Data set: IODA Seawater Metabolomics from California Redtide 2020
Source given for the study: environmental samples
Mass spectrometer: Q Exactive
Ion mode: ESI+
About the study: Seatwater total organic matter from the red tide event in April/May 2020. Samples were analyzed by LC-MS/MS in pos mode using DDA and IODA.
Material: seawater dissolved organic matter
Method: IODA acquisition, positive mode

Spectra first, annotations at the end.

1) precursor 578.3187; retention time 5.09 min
high: 86.0970 [C5H12N+], 120.0810 [C8H10N+], 233.1649 [C14H21N2O+], 261.1597 [C15H21N2O2+]
mid: 390.2019 [C20H28N3O5+ (C8H16N2O3 lost)], 197.1285 [C10H17N2O2+], 277.1183 [C14H17N2O4+], 225.1236 [C11H17N2O3+], 215.1389 [C10H19N2O3+]
low: 84.0449 [C4H6NO+], 136.0755 [C8H10NO+], 300.1558 [C13H22N3O5+], 249.1240 [C13H17N2O3+], 102.0553 [C4H8NO2+], 84.0814 [C5H10N+], 189.1234 [C8H17N2O3+], 243.1335 [C11H19N2O4+], 129.1028 [C6H13N2O+], 126.0917 [C7H12NO+], 306.1804 [C16H24N3O3+], 171.1127 [C8H15N2O2+], 199.1810 [C11H23N2O+], 503.2887, 166.0866 [C9H12NO2+], 185.1650 [C10H21N2O+], 263.1395, 249.1606, 143.1184, 157.1336, 116.0712, 201.1235, 110.0715, 91.0548, 129.0661, 76.0401, 227.1758
2) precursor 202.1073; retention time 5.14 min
high: 202.1074 [C9H16NO4+ (precursor)]
mid: 142.0863 [C7H12NO2+ (C2H4O2 lost)], 184.0968 [C9H14NO3+ (H2O lost)], 124.0758 [C7H10NO+ (C2H6O3 lost)], 167.1066, 116.0346 [C4H6NO3+ (C5H10O lost)], 168.0367
low: 98.0241 [C4H4NO2+ (C5H12O2 lost)], 185.1167, 95.0497 [C6H7O+ (C3H9NO3 lost)], 184.1327, 149.0962, 121.1014, 107.0859 [C8H11+ (CH5NO4 lost)], 139.1119, 135.0443 [C8H7O2+ (CH9NO2 lost)], 100.0396 [C4H6NO2+ (C5H10O2 lost)], 107.0493 [C7H7O+ (C2H9NO3 lost)], 177.0421, 185.0593, 156.1383, 79.0548 [C6H7+ (C3H9NO4 lost)], 81.0703 [C6H9+ (C3H7NO4 lost)], 85.0652 [C5H9O+ (C4H7NO3 lost)], 86.0970 [C5H12N+ (C4H4O4 lost)], 93.0702 [C7H9+ (C2H7NO4 lost)], 90.0557 [C3H8NO2+ (C6H8O2 lost)], 125.0962 [C8H13O+ (CH3NO3 lost)], 166.0864 [C9H12NO2+ (2 H2O lost)], 111.0808 [C7H11O+ (C2H5NO3 lost)], 96.0811 [C6H10N+ (C3H6O4 lost)], 123.1166, 156.1020 [C8H14NO2+ (CH2O2 lost)], 187.0381, 113.0598 [C6H9O2+ (C3H7NO2 lost)], 95.0861 [C7H11+ (C2H5NO4 lost)]
3) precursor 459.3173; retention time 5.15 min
high: 187.1441 [C9H19N2O2+], 86.0970 [C5H12N+], 245.1859 [C12H25N2O3+], 215.1390 [C10H19N2O3+]
mid: 101.0714 [C4H9N2O+]
low: 328.2227 [C16H30N3O4+ (C6H13NO2 lost)], 142.1227 [C8H16NO+], 143.1178 [C7H15N2O+], 199.1804 [C11H23N2O+], 132.1022 [C6H14NO2+], 233.1496, 197.1290, 91.0546, 120.0812, 109.0652, 84.0449, 81.0706, 227.1747, 119.0863, 111.0809, 95.0497, 89.0424, 93.0705, 107.0857, 105.0703, 201.1234, 84.0812, 169.1337, 79.0550, 121.0654, 95.0861, 310.2126, 135.0800, 245.1139, 97.0653, 83.0497

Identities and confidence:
1 (578.3187): Ion C28H44N5O8+, likely [M+H]+ of C28H43N5O8; structure open. Likely class: Polypeptides. Confidence 0.98.
2 (202.1073): Composition C9H16NO4+; not identified further.
3 (459.3173): Ion C22H43N4O6+, likely [M+H]+ of C22H42N4O6; structure open.
